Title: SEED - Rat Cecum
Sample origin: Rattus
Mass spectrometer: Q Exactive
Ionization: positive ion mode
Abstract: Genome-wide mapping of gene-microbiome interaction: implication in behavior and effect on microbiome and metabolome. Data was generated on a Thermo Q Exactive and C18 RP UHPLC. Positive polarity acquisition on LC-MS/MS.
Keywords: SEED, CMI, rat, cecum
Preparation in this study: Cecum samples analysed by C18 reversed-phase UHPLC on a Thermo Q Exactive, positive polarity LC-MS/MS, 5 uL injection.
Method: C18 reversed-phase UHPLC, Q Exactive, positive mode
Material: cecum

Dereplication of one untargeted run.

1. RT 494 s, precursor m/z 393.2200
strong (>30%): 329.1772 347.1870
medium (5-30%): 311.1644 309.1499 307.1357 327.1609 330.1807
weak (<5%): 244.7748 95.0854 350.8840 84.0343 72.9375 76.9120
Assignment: Not annotated.

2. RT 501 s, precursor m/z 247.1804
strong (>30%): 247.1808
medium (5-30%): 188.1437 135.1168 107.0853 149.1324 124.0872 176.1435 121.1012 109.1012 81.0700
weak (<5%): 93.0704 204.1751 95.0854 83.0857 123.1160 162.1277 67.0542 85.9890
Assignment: Best ion formula, uncertain: C15H23N2O+.
Peak assignments: 247.1808 C15H23N2O+ precursor; 204.1751 C14H22N+ (loss of HNCO); 188.1437 C13H18N+ (loss of C2H5NO); 176.1435 C12H18N+ (loss of C3H5NO); 162.1277 C11H16N+ (loss of C4H7NO); 149.1324 C11H17+ (loss of C4H6N2O); 135.1168 C10H15+; 123.1160 C9H15+; 121.1012 C9H13+; 109.1012 C8H13+; 107.0853 C8H11+; 95.0854 C7H11+; 93.0704 C7H9+; 83.0857 C6H11+; 81.0700 C6H9+; 67.0542 C5H7+

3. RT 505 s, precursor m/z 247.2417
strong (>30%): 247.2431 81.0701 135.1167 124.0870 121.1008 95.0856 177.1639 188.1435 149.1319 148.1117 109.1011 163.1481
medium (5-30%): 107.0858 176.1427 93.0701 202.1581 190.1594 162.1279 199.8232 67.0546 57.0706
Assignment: The ion is C18H31+.
Peak assignments: 247.2431 C18H31+ precursor; 177.1639 C13H21+ (loss of C5H10); 163.1481 C12H19+ (loss of C6H12); 149.1319 C11H17+ (loss of C7H14); 135.1167 C10H15+; 121.1008 C9H13+; 109.1011 C8H13+; 107.0858 C8H11+; 95.0856 C7H11+; 93.0701 C7H9+; 81.0701 C6H9+; 67.0546 C5H7+; 57.0706 C4H9+

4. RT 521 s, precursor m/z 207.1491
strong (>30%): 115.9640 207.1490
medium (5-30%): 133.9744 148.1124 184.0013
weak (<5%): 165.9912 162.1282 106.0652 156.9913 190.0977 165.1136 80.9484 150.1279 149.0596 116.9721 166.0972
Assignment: Unknown.

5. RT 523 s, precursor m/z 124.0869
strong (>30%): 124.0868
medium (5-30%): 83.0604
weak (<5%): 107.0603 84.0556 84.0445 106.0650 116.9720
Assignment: The ion is C6H10N3+. Class: Diazines.
Peak assignments: 124.0868 C6H10N3+ precursor; 107.0603 C6H7N2+ (loss of NH3); 84.0556 C3H6N3+ (loss of C3H4); 83.0604 C4H7N2+ (loss of C2H3N)

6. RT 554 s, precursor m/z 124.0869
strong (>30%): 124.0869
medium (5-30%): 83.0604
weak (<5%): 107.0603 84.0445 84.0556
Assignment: The ion is C6H10N3+.
Peak assignments: 124.0869 C6H10N3+ precursor; 107.0603 C6H7N2+ (loss of NH3); 84.0556 C3H6N3+ (loss of C3H4); 83.0604 C4H7N2+ (loss of C2H3N)

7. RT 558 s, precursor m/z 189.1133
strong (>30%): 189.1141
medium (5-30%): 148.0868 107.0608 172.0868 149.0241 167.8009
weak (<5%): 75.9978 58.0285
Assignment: The ion is C10H13N4+.
Peak assignments: 189.1141 C10H13N4+ precursor; 172.0868 C10H10N3+ (loss of NH3); 148.0868 C8H10N3+ (loss of C2H3N); 107.0608 C6H7N2+ (loss of C4H6N2)

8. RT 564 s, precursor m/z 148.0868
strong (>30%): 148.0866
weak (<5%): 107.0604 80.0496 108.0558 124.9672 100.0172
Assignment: The ion is C8H10N3+.
Peak assignments: 148.0866 C8H10N3+ precursor; 108.0558 C5H6N3+ (loss of C3H4); 107.0604 C6H7N2+ (loss of C2H3N); 80.0496 C5H6N+ (loss of C3H4N2)

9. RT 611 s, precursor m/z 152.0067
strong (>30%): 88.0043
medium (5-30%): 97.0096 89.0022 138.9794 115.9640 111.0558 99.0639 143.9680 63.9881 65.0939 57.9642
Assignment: Unknown.

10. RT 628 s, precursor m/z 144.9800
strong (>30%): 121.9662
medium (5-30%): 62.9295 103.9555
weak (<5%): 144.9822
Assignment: No annotation.

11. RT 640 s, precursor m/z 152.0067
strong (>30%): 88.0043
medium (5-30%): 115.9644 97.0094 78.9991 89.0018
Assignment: Not annotated.

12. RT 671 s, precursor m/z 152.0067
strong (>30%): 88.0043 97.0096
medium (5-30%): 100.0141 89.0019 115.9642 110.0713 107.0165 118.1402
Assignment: Unassigned.

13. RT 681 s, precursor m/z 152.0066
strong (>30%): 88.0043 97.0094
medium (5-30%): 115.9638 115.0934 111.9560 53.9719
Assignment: Not annotated.

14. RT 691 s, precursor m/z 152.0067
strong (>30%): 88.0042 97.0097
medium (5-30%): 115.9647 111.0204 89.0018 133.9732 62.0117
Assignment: Not annotated.

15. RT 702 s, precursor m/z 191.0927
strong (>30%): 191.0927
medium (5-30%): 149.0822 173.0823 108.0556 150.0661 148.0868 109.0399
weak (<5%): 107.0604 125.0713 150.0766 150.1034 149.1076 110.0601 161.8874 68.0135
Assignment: The ion is C9H11N4O+.
Peak assignments: 191.0927 C9H11N4O+ precursor; 173.0823 C9H9N4+ (loss of H2O); 150.0661 C7H8N3O+ (loss of C2H3N); 149.0822 C7H9N4+ (loss of C2H2O); 148.0868 C8H10N3+ (loss of HNCO); 125.0713 C6H9N2O+ (loss of C3H2N2); 109.0399 C5H5N2O+ (loss of C4H6N2); 108.0556 C5H6N3+ (loss of C4H5NO); 107.0604 C6H7N2+ (loss of C3H4N2O); 68.0135 C3H2NO+

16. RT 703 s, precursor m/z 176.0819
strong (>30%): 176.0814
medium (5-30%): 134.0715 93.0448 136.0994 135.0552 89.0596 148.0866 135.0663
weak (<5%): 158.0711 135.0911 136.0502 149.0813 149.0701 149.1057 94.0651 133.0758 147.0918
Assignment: The ion is C9H10N3O+.
Peak assignments: 176.0814 C9H10N3O+ precursor; 158.0711 C9H8N3+ (loss of H2O); 149.0701 C8H9N2O+ (loss of HCN); 148.0866 C8H10N3+ (loss of CO); 136.0502 C6H6N3O+ (loss of C3H4); 135.0552 C7H7N2O+ (loss of C2H3N); 134.0715 C7H8N3+ (loss of C2H2O); 133.0758 C8H9N2+ (loss of HNCO); 94.0651 C6H8N+ (loss of C3H2N2O); 93.0448 C5H5N2+ (loss of C4H5NO)

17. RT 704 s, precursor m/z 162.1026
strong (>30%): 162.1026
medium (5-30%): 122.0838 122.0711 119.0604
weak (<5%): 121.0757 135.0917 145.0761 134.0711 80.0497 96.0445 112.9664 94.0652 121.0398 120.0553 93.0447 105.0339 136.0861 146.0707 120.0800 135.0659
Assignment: The ion is C9H12N3+.
Peak assignments: 162.1026 C9H12N3+ precursor; 145.0761 C9H9N2+ (loss of NH3); 135.0917 C8H11N2+ (loss of HCN); 134.0711 C7H8N3+ (loss of C2H4); 122.0838 C7H10N2+•; 122.0711 C6H8N3+ (loss of C3H4); 121.0757 C7H9N2+ (loss of C2H3N); 119.0604 C7H7N2+ (loss of C2H5N); 80.0497 C5H6N+ (loss of C4H6N2)

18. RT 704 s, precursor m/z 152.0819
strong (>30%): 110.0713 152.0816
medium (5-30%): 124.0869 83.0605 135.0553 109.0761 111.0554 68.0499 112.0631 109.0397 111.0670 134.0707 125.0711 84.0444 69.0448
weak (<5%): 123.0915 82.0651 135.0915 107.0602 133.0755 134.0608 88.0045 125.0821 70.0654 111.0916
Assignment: The ion is C7H10N3O+.
Peak assignments: 152.0816 C7H10N3O+ precursor; 135.0553 C7H7N2O+ (loss of NH3); 134.0707 C7H8N3+ (loss of H2O); 125.0711 C6H9N2O+ (loss of HCN); 124.0869 C6H10N3+ (loss of CO); 111.0554 C5H7N2O+ (loss of C2H3N); 110.0713 C5H8N3+ (loss of C2H2O); 109.0761 C6H9N2+ (loss of HNCO); 109.0397 C5H5N2O+ (loss of C2H5N); 84.0444 C4H6NO+ (loss of C3H4N2); 83.0605 C4H7N2+ (loss of C3H3NO); 82.0651 C5H8N+ (loss of C2H2N2O); 69.0448 C3H5N2+ (loss of C4H5NO); 68.0499 C4H6N+ (loss of C3H4N2O)
